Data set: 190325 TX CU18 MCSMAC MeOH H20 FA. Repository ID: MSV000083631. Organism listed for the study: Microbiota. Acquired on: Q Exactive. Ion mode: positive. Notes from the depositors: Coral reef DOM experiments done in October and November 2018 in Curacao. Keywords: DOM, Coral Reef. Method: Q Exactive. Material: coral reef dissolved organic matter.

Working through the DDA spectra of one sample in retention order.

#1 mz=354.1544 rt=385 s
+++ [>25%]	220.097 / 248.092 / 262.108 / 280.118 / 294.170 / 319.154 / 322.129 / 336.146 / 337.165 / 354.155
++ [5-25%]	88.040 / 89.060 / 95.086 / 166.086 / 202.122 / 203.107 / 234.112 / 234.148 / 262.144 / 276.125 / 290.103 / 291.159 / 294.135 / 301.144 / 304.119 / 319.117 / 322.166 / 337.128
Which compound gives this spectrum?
Likely formula C17H23NO7 ([M+H]+, ion C17H24NO7+).
Annotated peaks: 88.040 C3H6NO2+ | 89.060 C4H9O2+ | 95.086 C7H11+ | 166.086 C9H12NO2+ | 203.107 C13H15O2+ | 220.097 C12H14NO3+ | 234.112 C13H16NO3+ | 248.092 C13H14NO4+ | 262.108 C14H16NO4+ loss of C3H8O3 | 262.144 C15H20NO3+ loss of C2H4O4 | 280.118 C14H18NO5+ loss of C3H6O2 | 290.103 C15H16NO5+ loss of C2H8O2 | 294.135 C15H20NO5+ loss of C2H4O2 | 304.119 C16H18NO5+ loss of CH6O2 | 322.129 C16H20NO6+ loss of CH4O | 354.155 C17H24NO7+ (precursor)

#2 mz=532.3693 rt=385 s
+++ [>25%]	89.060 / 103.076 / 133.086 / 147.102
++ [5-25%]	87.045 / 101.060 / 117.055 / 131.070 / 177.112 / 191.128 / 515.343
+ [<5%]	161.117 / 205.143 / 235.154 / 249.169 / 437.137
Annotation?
Likely formula C24H50O11 ([M+NH4]+, ion C24H54NO11+). Likely class: Organooxygen compounds.
Candidates for C24H50O11 [M+NH4]+, with the chance of each: COCCOCCOCCOCCOCCOCCOCCOCCOCCOCCOC(C)C (0.11) | something else (0.89)
Annotated peaks: 87.045 C4H7O2+ | 89.060 C4H9O2+ | 101.060 C5H9O2+ | 103.076 C5H11O2+ | 117.055 C5H9O3+ | 131.070 C6H11O3+ | 133.086 C6H13O3+ | 147.102 C7H15O3+ | 161.117 C8H17O3+ | 177.112 C8H17O4+ | 191.128 C9H19O4+ | 205.143 C10H21O4+ | 515.343 C24H51O11+ loss of NH3

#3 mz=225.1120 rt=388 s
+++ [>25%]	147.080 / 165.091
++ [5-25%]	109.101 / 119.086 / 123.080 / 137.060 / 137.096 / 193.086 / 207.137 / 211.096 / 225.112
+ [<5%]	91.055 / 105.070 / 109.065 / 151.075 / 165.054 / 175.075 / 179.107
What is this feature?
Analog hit: Papyracillic acid A | C=C1C(C)C(C)(O)OC12OC(=O)C=C2OC | [M+H]+ | delta -1.9793 | +CH2 -O. So [M+H]+ of C12H16O4. The scaffold is a hypothesis.
Annotated peaks: 91.055 C7H7+ | 105.070 C8H9+ | 109.065 C7H9O+ | 109.101 C8H13+ | 119.086 C9H11+ | 123.080 C8H11O+ | 137.060 C8H9O2+ loss of C4H8O2 | 137.096 C9H13O+ loss of C3H4O3 | 147.080 C10H11O+ loss of C2H6O3 | 151.075 C9H11O2+ loss of C3H6O2 | 165.091 C10H13O2+ loss of C2H4O2 | 175.075 C11H11O2+ loss of CH6O2 | 179.107 C11H15O2+ loss of CH2O2 | 225.112 C12H17O4+ (precursor)

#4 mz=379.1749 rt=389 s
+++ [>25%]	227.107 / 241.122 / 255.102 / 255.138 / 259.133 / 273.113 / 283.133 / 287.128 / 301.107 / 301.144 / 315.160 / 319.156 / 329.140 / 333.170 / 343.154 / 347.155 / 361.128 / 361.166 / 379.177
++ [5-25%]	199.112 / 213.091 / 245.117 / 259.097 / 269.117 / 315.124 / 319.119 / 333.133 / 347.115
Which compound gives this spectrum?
Ion formula C20H27O7+; adduct and structure open.
Annotated peaks: 199.112 C14H15O+ | 213.091 C14H13O2+ | 227.107 C15H15O2+ | 241.122 C16H17O2+ | 255.138 C17H19O2+ | 259.097 C15H15O4+ | 259.133 C16H19O3+ | 269.117 C17H17O3+ | 273.113 C16H17O4+ | 283.133 C18H19O3+ loss of C2H8O4 | 287.128 C17H19O4+ loss of C3H8O3 | 301.107 C17H17O5+ loss of C3H10O2 | 301.144 C18H21O4+ loss of C2H6O3 | 315.124 C18H19O5+ loss of C2H8O2 | 315.160 C19H23O4+ loss of CH2O2 + H2O | 319.119 C17H19O6+ loss of C3H8O | 329.140 C19H21O5+ loss of CH6O2 | 333.170 C19H25O5+ loss of CH2O2 | 343.154 C20H23O5+ loss of 2 H2O | 361.166 C20H25O6+ loss of H2O | 379.177 C20H27O7+ (precursor)

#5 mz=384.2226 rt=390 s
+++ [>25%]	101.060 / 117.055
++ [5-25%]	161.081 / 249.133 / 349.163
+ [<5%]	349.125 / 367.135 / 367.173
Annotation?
Likely formula C16H30O9 ([M+NH4]+, ion C16H34NO9+).
Candidates for C16H30O9 [M+NH4]+, with the chance of each: CCOC(=O)CCOCCOCCOCCOCCOCC(=O)OC (0.10) | COC(=O)COCCOCCOCCOCCOCCOCC(C)=O (in silico) (0.05) | something else (0.85)
Annotated peaks: 101.060 C5H9O2+ | 117.055 C5H9O3+ | 161.081 C7H13O4+

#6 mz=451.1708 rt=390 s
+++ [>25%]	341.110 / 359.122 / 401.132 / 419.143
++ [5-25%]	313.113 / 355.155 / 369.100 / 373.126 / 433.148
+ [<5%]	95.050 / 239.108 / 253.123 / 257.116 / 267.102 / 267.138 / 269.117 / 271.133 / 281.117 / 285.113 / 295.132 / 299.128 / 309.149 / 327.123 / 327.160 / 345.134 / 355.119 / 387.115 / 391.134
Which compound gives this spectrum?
Unassigned.

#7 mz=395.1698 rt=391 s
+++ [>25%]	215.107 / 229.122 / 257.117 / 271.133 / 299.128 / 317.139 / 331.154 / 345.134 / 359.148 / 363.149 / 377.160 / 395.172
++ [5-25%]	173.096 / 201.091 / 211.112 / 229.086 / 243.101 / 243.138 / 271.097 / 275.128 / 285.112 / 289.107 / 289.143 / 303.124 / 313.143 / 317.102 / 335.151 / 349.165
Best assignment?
Likely formula C20H26O8 ([M+H]+, ion C20H27O8+).
Annotated peaks: 173.096 C12H13O+ | 201.091 C13H13O2+ | 211.112 C15H15O+ | 215.107 C14H15O2+ | 229.086 C14H13O3+ | 229.122 C15H17O2+ | 243.101 C15H15O3+ | 243.138 C16H19O2+ | 257.117 C16H17O3+ | 271.133 C17H19O3+ | 275.128 C16H19O4+ | 285.112 C17H17O4+ | 289.107 C16H17O5+ | 289.143 C17H21O4+ | 299.128 C18H19O4+ loss of C2H8O4 | 303.124 C17H19O5+ loss of C3H8O3 | 317.102 C17H17O6+ loss of C3H10O2 | 317.139 C18H21O5+ loss of C2H6O3 | 331.154 C19H23O5+ loss of CH2O2 + H2O | 345.134 C19H21O6+ loss of CH6O2 | 349.165 C19H25O6+ loss of CH2O2 | 377.160 C20H25O7+ loss of H2O | 395.172 C20H27O8+ (precursor)

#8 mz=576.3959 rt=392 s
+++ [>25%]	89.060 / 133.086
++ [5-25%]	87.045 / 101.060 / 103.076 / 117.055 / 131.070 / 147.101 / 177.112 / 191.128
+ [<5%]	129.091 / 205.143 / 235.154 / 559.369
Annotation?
Likely formula C26H54O12 ([M+NH4]+, ion C26H58NO12+). Likely class: Organooxygen compounds.
Candidates for C26H54O12 [M+NH4]+, with the chance of each: COCCOCCOCCOCCOCCOCCOCCOCCOCCOCCOCCOC(C)C (0.21) | CCCOCCOCCOCCOCCOCCOCCOCCOCCOCCOCCOCCOC (0.09) | CCCOCCOCCOCCOCC(COCCOCCOCCOC)OCCOCCOCCOC (0.04) | something else (0.66)
Annotated peaks: 87.045 C4H7O2+ | 89.060 C4H9O2+ | 101.060 C5H9O2+ | 103.076 C5H11O2+ | 117.055 C5H9O3+ | 131.070 C6H11O3+ | 133.086 C6H13O3+ | 147.101 C7H15O3+ | 177.112 C8H17O4+ | 191.128 C9H19O4+ | 559.369 C26H55O12+ loss of NH3

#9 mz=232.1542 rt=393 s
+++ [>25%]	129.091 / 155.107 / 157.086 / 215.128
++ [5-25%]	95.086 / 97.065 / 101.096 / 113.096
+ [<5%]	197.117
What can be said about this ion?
Ion formula C11H22NO4+; adduct and structure open.
Annotated peaks: 95.086 C7H11+ | 97.065 C6H9O+ | 101.096 C6H13O+ | 113.096 C7H13O+ | 129.091 C7H13O2+ | 155.107 C9H15O2+ loss of C2H7NO2 | 157.086 C8H13O3+ loss of C3H9NO | 197.117 C11H17O3+ loss of H2O + NH3 | 215.128 C11H19O4+ loss of NH3

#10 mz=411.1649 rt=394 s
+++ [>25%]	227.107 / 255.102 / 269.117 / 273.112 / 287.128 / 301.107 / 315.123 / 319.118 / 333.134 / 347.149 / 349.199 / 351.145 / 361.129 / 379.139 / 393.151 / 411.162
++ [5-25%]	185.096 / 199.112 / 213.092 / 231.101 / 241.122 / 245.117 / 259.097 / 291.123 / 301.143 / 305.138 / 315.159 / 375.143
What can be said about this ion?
No annotation.

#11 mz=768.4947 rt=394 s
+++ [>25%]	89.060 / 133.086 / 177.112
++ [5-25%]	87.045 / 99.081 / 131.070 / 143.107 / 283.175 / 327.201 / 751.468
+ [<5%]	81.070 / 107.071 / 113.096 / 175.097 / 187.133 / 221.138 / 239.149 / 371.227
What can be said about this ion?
Likely formula C34H70O17 ([M+NH4]+, ion C34H74NO17+). Likely class: Organooxygen compounds.
Candidates for C34H70O17 [M+NH4]+, with the chance of each: CCC(CO)(COCCOCCOCCOCCOCCOCCOCCO)COCCOCCOCCOCCOCCOCCOCCO (in silico) (0.07) | CCC(COCCOCCOCCOCCO)(COCCOCCOCCOCCOCCO)COCCOCCOCCOCCOCCO (in silico) (0.04) | something else (0.89)
Annotated peaks: 81.070 C6H9+ | 87.045 C4H7O2+ | 89.060 C4H9O2+ | 99.081 C6H11O+ | 131.070 C6H11O3+ | 133.086 C6H13O3+ | 143.107 C8H15O2+ | 177.112 C8H17O4+ | 187.133 C10H19O3+ | 221.138 C10H21O5+ | 239.149 C10H23O6+ | 283.175 C12H27O7+

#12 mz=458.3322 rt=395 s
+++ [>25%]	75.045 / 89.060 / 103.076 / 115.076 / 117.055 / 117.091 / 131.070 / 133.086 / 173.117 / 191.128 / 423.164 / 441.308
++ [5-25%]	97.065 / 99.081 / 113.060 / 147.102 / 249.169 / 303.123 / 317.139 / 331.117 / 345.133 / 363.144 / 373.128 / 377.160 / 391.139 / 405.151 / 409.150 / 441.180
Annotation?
Likely formula C21H44O9 ([M+NH4]+, ion C21H48NO9+).
Annotated peaks: 75.045 C3H7O2+ | 89.060 C4H9O2+ | 97.065 C6H9O+ | 99.081 C6H11O+ | 103.076 C5H11O2+ | 113.060 C6H9O2+ | 115.076 C6H11O2+ | 117.055 C5H9O3+ | 117.091 C6H13O2+ | 131.070 C6H11O3+ | 133.086 C6H13O3+ | 147.102 C7H15O3+ | 173.117 C9H17O3+ | 191.128 C9H19O4+ | 441.308 C21H45O9+ loss of NH3

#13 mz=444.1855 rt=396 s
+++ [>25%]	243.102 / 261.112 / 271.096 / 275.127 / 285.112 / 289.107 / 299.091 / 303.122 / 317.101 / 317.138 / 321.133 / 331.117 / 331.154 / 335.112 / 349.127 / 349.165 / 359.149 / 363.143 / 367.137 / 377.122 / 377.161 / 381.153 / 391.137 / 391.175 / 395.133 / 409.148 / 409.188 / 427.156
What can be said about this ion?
No confident match or formula.

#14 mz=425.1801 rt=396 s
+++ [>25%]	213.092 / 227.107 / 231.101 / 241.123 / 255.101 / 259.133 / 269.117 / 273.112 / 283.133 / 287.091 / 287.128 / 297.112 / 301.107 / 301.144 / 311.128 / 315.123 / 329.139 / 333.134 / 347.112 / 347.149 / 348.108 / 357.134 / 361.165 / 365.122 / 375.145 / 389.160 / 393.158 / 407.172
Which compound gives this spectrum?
Likely formula C21H28O9 ([M+H]+, ion C21H29O9+).
Annotated peaks: 213.092 C14H13O2+ | 227.107 C15H15O2+ | 241.123 C16H17O2+ | 259.133 C16H19O3+ | 273.112 C16H17O4+ | 283.133 C18H19O3+ | 287.128 C17H19O4+ | 297.112 C18H17O4+ | 301.144 C18H21O4+ | 311.128 C19H19O4+ | 315.123 C18H19O5+ | 329.139 C19H21O5+ loss of C2H8O4 | 333.134 C18H21O6+ loss of C3H8O3 | 347.149 C19H23O6+ loss of C2H6O3 | 357.134 C20H21O6+ loss of CH8O3 | 361.165 C20H25O6+ loss of CH2O2 + H2O | 375.145 C20H23O7+ loss of CH6O2 | 389.160 C21H25O7+ loss of 2 H2O | 407.172 C21H27O8+ loss of H2O

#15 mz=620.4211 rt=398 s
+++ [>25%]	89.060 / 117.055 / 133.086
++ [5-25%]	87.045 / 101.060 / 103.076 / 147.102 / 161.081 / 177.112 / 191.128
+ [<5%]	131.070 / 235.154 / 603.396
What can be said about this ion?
Likely formula C28H58O13 ([M+NH4]+, ion C28H62NO13+). Likely class: Organooxygen compounds.
Annotated peaks: 87.045 C4H7O2+ | 89.060 C4H9O2+ | 101.060 C5H9O2+ | 103.076 C5H11O2+ | 117.055 C5H9O3+ | 131.070 C6H11O3+ | 133.086 C6H13O3+ | 147.102 C7H15O3+ | 161.081 C7H13O4+ | 177.112 C8H17O4+ | 191.128 C9H19O4+

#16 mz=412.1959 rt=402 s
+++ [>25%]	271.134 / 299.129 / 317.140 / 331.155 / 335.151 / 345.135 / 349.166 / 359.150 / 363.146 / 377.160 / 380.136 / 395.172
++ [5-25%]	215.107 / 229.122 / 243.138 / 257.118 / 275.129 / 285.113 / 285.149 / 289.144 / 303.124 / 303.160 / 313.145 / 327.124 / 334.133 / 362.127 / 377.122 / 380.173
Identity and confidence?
Likely formula C20H26O8 ([M+NH4]+, ion C20H30NO8+).
Annotated peaks: 215.107 C14H15O2+ | 229.122 C15H17O2+ | 243.138 C16H19O2+ | 271.134 C17H19O3+ | 275.129 C16H19O4+ | 285.113 C17H17O4+ | 285.149 C18H21O3+ | 289.144 C17H21O4+ | 299.129 C18H19O4+ | 303.124 C17H19O5+ | 303.160 C18H23O4+ | 313.145 C19H21O4+ loss of CH9NO4 | 317.140 C18H21O5+ loss of C2H9NO3 | 327.124 C19H19O5+ loss of CH11NO3 | 331.155 C19H23O5+ loss of CH7NO3 | 335.151 C18H23O6+ loss of C2H7NO2 | 345.135 C19H21O6+ loss of CH9NO2 | 349.166 C19H25O6+ loss of CH5NO2 | 359.150 C20H23O6+ loss of 2 H2O + NH3 | 377.160 C20H25O7+ loss of H2O + NH3 | 395.172 C20H27O8+ loss of NH3

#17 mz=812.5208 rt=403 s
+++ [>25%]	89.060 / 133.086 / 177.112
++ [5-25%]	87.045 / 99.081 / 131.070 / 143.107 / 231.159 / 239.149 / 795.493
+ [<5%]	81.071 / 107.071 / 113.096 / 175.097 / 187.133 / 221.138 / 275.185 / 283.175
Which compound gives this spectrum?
Likely formula C36H74O18 ([M+NH4]+, ion C36H78NO18+). Likely class: Organooxygen compounds.
Candidates for C36H74O18 [M+NH4]+, with the chance of each: CCC(COCCOCCOCCOCCOCCO)(COCCOCCOCCOCCOCCO)COCCOCCOCCOCCOCCO (0.30) | CCC(COCCOCCOCCOCCO)(COCCOCCOCCOCCO)COCCOCCOCCOCCOCCOCCOCCO (in silico) (0.05) | CCC(CO)(COCCOCCOCCOCCOCCOCCOCCO)COCCOCCOCCOCCOCCOCCOCCOCCO (in silico) (0.04) | something else (0.61)
Annotated peaks: 81.071 C6H9+ | 87.045 C4H7O2+ | 89.060 C4H9O2+ | 99.081 C6H11O+ | 113.096 C7H13O+ | 131.070 C6H11O3+ | 133.086 C6H13O3+ | 143.107 C8H15O2+ | 177.112 C8H17O4+ | 221.138 C10H21O5+ | 231.159 C12H23O4+ | 239.149 C10H23O6+ | 275.185 C14H27O5+ | 283.175 C12H27O7+

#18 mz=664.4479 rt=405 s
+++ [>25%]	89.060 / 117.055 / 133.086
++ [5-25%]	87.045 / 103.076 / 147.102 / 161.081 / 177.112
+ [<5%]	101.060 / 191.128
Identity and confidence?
Likely formula C30H62O14 ([M+NH4]+, ion C30H66NO14+). Likely class: Organooxygen compounds.
Annotated peaks: 87.045 C4H7O2+ | 89.060 C4H9O2+ | 103.076 C5H11O2+ | 117.055 C5H9O3+ | 133.086 C6H13O3+ | 147.102 C7H15O3+ | 161.081 C7H13O4+ | 177.112 C8H17O4+ | 191.128 C9H19O4+

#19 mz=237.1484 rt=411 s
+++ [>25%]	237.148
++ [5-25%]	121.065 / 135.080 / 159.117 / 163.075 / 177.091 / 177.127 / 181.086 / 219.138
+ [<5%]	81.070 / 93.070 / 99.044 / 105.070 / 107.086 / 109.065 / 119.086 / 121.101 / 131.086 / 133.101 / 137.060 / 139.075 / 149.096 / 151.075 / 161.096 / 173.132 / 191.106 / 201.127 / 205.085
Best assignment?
Likely formula C14H20O3 ([M+H]+, ion C14H21O3+).
Annotated peaks: 81.070 C6H9+ | 93.070 C7H9+ | 99.044 C5H7O2+ | 105.070 C8H9+ | 107.086 C8H11+ | 109.065 C7H9O+ | 119.086 C9H11+ | 121.065 C8H9O+ | 121.101 C9H13+ | 131.086 C10H11+ | 133.101 C10H13+ | 135.080 C9H11O+ | 137.060 C8H9O2+ | 139.075 C8H11O2+ loss of C6H10O | 149.096 C10H13O+ loss of C4H8O2 | 151.075 C9H11O2+ loss of C5H10O | 159.117 C12H15+ loss of C2H6O3 | 161.096 C11H13O+ loss of C3H8O2 | 163.075 C10H11O2+ loss of C4H10O | 173.132 C13H17+ loss of CH2O2 + H2O | 177.091 C11H13O2+ loss of C3H8O | 177.127 C12H17O+ loss of C2H4O2 | 181.086 C10H13O3+ loss of C4H8 | 191.106 C12H15O2+ loss of C2H6O | 201.127 C14H17O+ loss of 2 H2O | 219.138 C14H19O2+ loss of H2O | 237.148 C14H21O3+ (precursor)

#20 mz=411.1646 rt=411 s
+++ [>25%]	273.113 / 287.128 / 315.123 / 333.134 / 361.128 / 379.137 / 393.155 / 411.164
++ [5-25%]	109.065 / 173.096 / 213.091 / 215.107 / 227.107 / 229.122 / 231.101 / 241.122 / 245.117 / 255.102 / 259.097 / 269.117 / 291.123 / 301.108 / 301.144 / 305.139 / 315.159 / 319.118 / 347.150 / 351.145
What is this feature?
Ion formula C20H27O9+; adduct and structure open.
Annotated peaks: 109.065 C7H9O+ | 173.096 C12H13O+ | 213.091 C14H13O2+ | 215.107 C14H15O2+ | 227.107 C15H15O2+ | 229.122 C15H17O2+ | 231.101 C14H15O3+ | 241.122 C16H17O2+ | 245.117 C15H17O3+ | 259.097 C15H15O4+ | 269.117 C17H17O3+ | 273.113 C16H17O4+ | 287.128 C17H19O4+ | 291.123 C16H19O5+ | 301.108 C17H17O5+ | 301.144 C18H21O4+ | 305.139 C17H21O5+ | 315.123 C18H19O5+ loss of C2H8O4 | 315.159 C19H23O4+ loss of CH4O5 | 319.118 C17H19O6+ loss of C3H8O3 | 333.134 C18H21O6+ loss of C2H6O3 | 347.150 C19H23O6+ loss of CH2O2 + H2O | 351.145 C18H23O7+ loss of C2H4O2 | 361.128 C19H21O7+ loss of CH6O2 | 393.155 C20H25O8+ loss of H2O | 411.164 C20H27O9+ (precursor)

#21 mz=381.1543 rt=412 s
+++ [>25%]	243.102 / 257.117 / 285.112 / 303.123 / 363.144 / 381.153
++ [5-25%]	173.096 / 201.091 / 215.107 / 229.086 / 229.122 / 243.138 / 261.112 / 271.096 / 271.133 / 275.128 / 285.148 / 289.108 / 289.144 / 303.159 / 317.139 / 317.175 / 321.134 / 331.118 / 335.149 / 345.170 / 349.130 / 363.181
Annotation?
Ion formula C19H25O8+; adduct and structure open.
Annotated peaks: 173.096 C12H13O+ | 201.091 C13H13O2+ | 215.107 C14H15O2+ | 229.086 C14H13O3+ | 229.122 C15H17O2+ | 243.102 C15H15O3+ | 243.138 C16H19O2+ | 257.117 C16H17O3+ | 261.112 C15H17O4+ | 271.096 C16H15O4+ | 271.133 C17H19O3+ | 275.128 C16H19O4+ | 285.112 C17H17O4+ loss of C2H8O4 | 289.108 C16H17O5+ loss of C3H8O3 | 289.144 C17H21O4+ loss of C2H4O4 | 303.123 C17H19O5+ loss of C2H6O3 | 303.159 C18H23O4+ loss of CH2O4 | 317.139 C18H21O5+ loss of CH2O2 + H2O | 321.134 C17H21O6+ loss of C2H4O2 | 331.118 C18H19O6+ loss of CH6O2 | 335.149 C18H23O6+ loss of CH2O2 | 363.144 C19H23O7+ loss of H2O | 381.153 C19H25O8+ (precursor)

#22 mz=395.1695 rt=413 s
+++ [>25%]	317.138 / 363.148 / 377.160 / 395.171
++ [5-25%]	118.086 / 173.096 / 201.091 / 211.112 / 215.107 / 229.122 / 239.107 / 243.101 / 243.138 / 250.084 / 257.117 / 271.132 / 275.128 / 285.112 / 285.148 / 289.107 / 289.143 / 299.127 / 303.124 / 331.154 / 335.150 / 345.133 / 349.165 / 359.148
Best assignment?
Likely formula C20H26O8 ([M+H]+, ion C20H27O8+).
Annotated peaks: 173.096 C12H13O+ | 201.091 C13H13O2+ | 211.112 C15H15O+ | 215.107 C14H15O2+ | 229.122 C15H17O2+ | 243.101 C15H15O3+ | 243.138 C16H19O2+ | 250.084 C13H14O5+• | 257.117 C16H17O3+ | 275.128 C16H19O4+ | 285.112 C17H17O4+ | 289.107 C16H17O5+ | 289.143 C17H21O4+ | 303.124 C17H19O5+ loss of C3H8O3 | 317.138 C18H21O5+ loss of C2H6O3 | 335.150 C18H23O6+ loss of C2H4O2 | 345.133 C19H21O6+ loss of CH6O2 | 349.165 C19H25O6+ loss of CH2O2 | 377.160 C20H25O7+ loss of H2O | 395.171 C20H27O8+ (precursor)
